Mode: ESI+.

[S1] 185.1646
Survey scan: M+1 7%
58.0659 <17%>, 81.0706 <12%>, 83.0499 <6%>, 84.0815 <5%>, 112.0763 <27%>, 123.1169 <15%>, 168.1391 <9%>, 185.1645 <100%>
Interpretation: Peaks explained: 123.1169 C9H15+, 112.0763 C6H10NO+, 81.0706 C6H9+, 58.0659 C3H8N+. Composition C10H21N2O+; not identified further. (p = 1.00). RT = 10.2 min CE 40.

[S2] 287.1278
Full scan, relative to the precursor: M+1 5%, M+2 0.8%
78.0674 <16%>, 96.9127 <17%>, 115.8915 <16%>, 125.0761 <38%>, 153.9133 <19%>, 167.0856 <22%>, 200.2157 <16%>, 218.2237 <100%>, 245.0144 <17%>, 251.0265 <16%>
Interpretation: No annotation. RT = 10.2 min CE 40.

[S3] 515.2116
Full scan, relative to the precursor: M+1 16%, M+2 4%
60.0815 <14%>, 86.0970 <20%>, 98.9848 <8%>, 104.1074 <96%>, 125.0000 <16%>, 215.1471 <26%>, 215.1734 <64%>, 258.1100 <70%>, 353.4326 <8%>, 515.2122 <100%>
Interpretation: Composition C16H41N2O12P2+; not identified further. Likely class: Glycerophospholipids. (p = 0.95). RT = 10.7 min CE 40.

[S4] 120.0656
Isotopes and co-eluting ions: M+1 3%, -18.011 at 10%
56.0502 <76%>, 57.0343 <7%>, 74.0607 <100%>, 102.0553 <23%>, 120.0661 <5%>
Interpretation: C4H10NO3+; most likely C4H9NO3 as [M+H]+. No structure assigned. Likely class: Carboxylic acids and derivatives. (p = 1.00). RT = 10.7 min CE 40.
Ranked candidates for C4H9NO3 [M+H]+: 16% threonine, CC(O)C(N)C(=O)O; 84% other

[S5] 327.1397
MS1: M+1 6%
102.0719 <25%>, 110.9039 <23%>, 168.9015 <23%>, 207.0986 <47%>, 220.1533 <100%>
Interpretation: Unassigned. RT = 10.9 min CE 40.

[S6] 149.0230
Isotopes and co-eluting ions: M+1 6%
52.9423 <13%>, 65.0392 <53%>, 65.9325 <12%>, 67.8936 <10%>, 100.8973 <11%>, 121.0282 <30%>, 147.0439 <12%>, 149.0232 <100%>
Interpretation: Composition C8H5O3+; not identified further. (p = 0.98). RT = 11.0 min CE 40.

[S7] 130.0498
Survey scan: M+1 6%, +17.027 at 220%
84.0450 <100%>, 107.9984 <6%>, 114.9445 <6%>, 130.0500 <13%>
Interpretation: Composition C5H8NO3+; not identified further. (p = 1.00). RT = 11.2 min CE 40.
Ranked candidates for C5H7NO3 [M+H]+: 7% Pyroglutamic acid, O=C1CCC(C(=O)O)N1; 5% 4-Oxoproline, O=C1CNC(C(=O)O)C1; 88% other

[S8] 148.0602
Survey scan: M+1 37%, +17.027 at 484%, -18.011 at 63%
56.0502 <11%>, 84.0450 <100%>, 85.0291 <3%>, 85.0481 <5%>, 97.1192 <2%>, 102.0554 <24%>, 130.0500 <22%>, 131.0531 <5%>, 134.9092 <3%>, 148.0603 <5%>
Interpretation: Neutral losses: H2O (water) to 130.0500, CH2O2 (formic acid (or H2O + CO)) to 102.0554. [M+H]+, C5H9NO4, NC(CCC(=O)O)C(=O)O, glutamic acid [level 2]. Belongs to Organic acids and derivatives > Carboxylic acids and derivatives. RT = 11.3 min CE 40.

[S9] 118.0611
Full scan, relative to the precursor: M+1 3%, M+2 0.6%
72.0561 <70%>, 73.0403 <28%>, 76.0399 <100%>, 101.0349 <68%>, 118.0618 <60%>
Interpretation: Fragments: 101.0349 C3H5N2O2+, 76.0399 C2H6NO2+, 73.0403 C2H5N2O+. C3H8N3O2+; most likely C3H7N3O2 as [M+H]+. No structure assigned. Likely class: Carboxylic acids and derivatives. (p = 0.99). RT = 11.8 min CE 40.

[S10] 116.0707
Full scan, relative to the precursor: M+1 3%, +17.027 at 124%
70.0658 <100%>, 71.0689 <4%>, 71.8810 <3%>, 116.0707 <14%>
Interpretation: Composition C5H10NO2+; not identified further. Likely class: Carboxylic acids and derivatives. (p = 0.92). RT = 17.3 min CE 40.
Ranked candidates for C5H9NO2 [M+H]+: 32% Proline, O=C(O)C1CCCN1; 4% 2-amino-3-methylbut-3-enoic acid, C=C(C)C(N)C(=O)O; 64% other

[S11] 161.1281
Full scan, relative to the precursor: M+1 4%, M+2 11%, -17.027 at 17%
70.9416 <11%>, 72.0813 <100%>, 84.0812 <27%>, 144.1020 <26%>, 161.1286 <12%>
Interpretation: Composition C7H17N2O2+; not identified further. Likely class: Carboxylic acids and derivatives. (p = 1.00). RT = 17.9 min CE 40.

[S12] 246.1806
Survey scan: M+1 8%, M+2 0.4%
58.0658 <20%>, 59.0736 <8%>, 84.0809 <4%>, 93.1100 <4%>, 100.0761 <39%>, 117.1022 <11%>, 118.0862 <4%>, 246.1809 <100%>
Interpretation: Composition C11H24N3O3+; not identified further. Likely class: Carboxylic acids and derivatives. (p = 1.00). RT = 18.0 min CE 40.
Ranked candidates for C11H24N3O3 [M]+: 22% C[N+](C)(C)CC(=O)NCCCCC(N)C(=O)O; 12% C[N+](C)(C)CC(=O)NC(CCCCN)C(=O)O (in silico); 66% other

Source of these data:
Mass spectrometer: Thermo Q Exactive Orbitrap
Study design: Cell culture medium (DMEM with 10% fetal bovine serum) was treated with or without hydrogen peroxide to find catabolic products of tryptophan. The metabolomes of treated and untreated medium were compared by untargeted LC-MS.
Preparation in this study: DMEM plus 10% FBS, with or without 0.2 mM hydrogen peroxide for 30 min, frozen, extracted with methanol plus amino acid internal standards, dried, reconstituted. ZIC-pHILIC column, Q Exactive Orbitrap.
Run type: medium control
Material: DMEM with 10% fetal bovine serum
Run details: group: +DON; chromatography: HILIC; SeQuant ZIC-pHILIC 5um polymer, 150x2.1mm
Data set: Identifying a tryptophan derivative in hydrogen peroxide-treated cell culture medium
Repository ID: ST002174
